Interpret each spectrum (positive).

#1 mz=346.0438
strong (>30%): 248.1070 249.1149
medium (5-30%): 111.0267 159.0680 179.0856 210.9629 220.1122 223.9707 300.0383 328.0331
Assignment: Likely formula C17H16BrNO2 ([M+H]+, ion C17H17BrNO2+). Confidence 0.87. Elutes at 9.3 min.
Peak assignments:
  m/z 159.0680 C10H9NO+•
  m/z 179.0856 C14H11+
  m/z 210.9629 C8H6BrNO+•
  m/z 220.1122 C16H14N+
  m/z 223.9707 C9H7BrNO+
  m/z 248.1070 C17H14NO+ (H3BrO lost)
  m/z 249.1149 C17H15NO+•
  m/z 300.0383 C16H15BrN+ (CH2O2 lost)
  m/z 328.0331 C17H15BrNO+ (H2O lost)

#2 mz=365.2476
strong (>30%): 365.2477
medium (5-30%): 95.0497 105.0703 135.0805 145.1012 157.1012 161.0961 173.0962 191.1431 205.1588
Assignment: Composition C25H33O2+; not identified further. Confidence 1.00. Elutes at 9.3 min.
Peak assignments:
  m/z 95.0497 C6H7O+
  m/z 105.0703 C8H9+
  m/z 135.0805 C9H11O+
  m/z 145.1012 C11H13+
  m/z 157.1012 C12H13+
  m/z 161.0961 C11H13O+
  m/z 173.0962 C12H13O+
  m/z 191.1431 C13H19O+
  m/z 205.1588 C14H21O+
  m/z 365.2477 C25H33O2+ precursor

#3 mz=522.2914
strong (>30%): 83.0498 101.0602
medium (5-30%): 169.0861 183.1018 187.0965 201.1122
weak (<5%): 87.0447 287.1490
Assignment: Likely formula C24H40O11 ([M+NH4]+, ion C24H44NO11+). Class: Carboxylic acids and derivatives. Confidence 0.99. Elutes at 9.4 min.
Peak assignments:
  m/z 83.0498 C5H7O+
  m/z 87.0447 C4H7O2+
  m/z 101.0602 C5H9O2+
  m/z 169.0861 C9H13O3+
  m/z 183.1018 C10H15O3+
  m/z 187.0965 C9H15O4+
  m/z 201.1122 C10H17O4+

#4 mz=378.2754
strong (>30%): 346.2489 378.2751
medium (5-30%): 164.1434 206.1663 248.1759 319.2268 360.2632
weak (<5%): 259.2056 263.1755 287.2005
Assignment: Likely formula C21H35N3O3 ([M+H]+, ion C21H36N3O3+). Confidence 0.98. Elutes at 9.4 min.
Peak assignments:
  m/z 164.1434 C11H18N+
  m/z 206.1663 C12H20N3+
  m/z 248.1759 C14H22N3O+
  m/z 259.2056 C18H27O+
  m/z 263.1755 C15H23N2O2+
  m/z 287.2005 C19H27O2+ (C2H9N3O lost)
  m/z 319.2268 C20H31O3+ (CH5N3 lost)
  m/z 346.2489 C20H32N3O2+ (CH4O lost)
  m/z 378.2751 C21H36N3O3+ precursor

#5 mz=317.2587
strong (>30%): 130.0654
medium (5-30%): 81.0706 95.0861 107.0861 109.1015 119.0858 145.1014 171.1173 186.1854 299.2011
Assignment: Tentative composition C20H33N2O+. Confidence 0.80. Elutes at 9.3 min.
Peak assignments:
  m/z 81.0706 C6H9+
  m/z 95.0861 C7H11+
  m/z 107.0861 C8H11+
  m/z 109.1015 C8H13+
  m/z 119.0858 C9H11+
  m/z 130.0654 C9H8N+
  m/z 145.1014 C11H13+
  m/z 171.1173 C13H15+
  m/z 186.1854 C11H24NO+

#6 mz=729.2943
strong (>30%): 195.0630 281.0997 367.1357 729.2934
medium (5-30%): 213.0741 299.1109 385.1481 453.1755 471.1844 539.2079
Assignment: Likely formula C32H50O17 ([M+Na]+, ion C32H50NaO17+). Class: Carboxylic acids and derivatives. Confidence 0.98. Elutes at 9.3 min.
Chance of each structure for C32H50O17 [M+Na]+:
  CC(O)CC(=O)OC(C)CC(=O)OC(C)CC(=O)OC(C)CC(=O)OC(C)CC(=O)OC(C)CC(=O)OC(C)CC(=O)OC(C)CC(=O)O (in silico): 0.23
  something else: 0.77
Peak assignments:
  m/z 195.0630 C8H12NaO4+
  m/z 213.0741 C8H14NaO5+
  m/z 281.0997 C12H18NaO6+
  m/z 299.1109 C12H20NaO7+
  m/z 385.1481 C16H26NaO9+
  m/z 471.1844 C20H32NaO11+
  m/z 729.2934 C32H50NaO17+ precursor

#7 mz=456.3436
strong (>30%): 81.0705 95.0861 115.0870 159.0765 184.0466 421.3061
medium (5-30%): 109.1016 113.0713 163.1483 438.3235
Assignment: Level 4: C24H45N3O5 | [M+H]+. Elutes at 9.4 min.
Peak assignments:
  m/z 81.0705 C6H9+
  m/z 95.0861 C7H11+
  m/z 109.1016 C8H13+
  m/z 113.0713 C5H9N2O+
  m/z 115.0870 C5H11N2O+
  m/z 159.0765 C6H11N2O3+
  m/z 163.1483 C12H19+
  m/z 421.3061 C24H41N2O4+ (H2O + NH3 lost)

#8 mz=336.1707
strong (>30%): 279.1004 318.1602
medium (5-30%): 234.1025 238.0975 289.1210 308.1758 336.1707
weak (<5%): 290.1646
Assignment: Likely formula C20H21N3O2 ([M+H]+, ion C20H22N3O2+). Confidence 0.89. Elutes at 9.3 min.
Peak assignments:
  m/z 234.1025 C15H12N3+
  m/z 238.0975 C14H12N3O+ (C6H10O lost)
  m/z 279.1004 C16H13N3O2+•
  m/z 289.1210 C18H15N3O+•
  m/z 308.1758 C19H22N3O+ (CO lost)
  m/z 318.1602 C20H20N3O+ (H2O lost)
  m/z 336.1707 C20H22N3O2+ precursor

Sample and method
Source given for the study: environmental samples
Mass spectrometer: Q Exactive
Preparation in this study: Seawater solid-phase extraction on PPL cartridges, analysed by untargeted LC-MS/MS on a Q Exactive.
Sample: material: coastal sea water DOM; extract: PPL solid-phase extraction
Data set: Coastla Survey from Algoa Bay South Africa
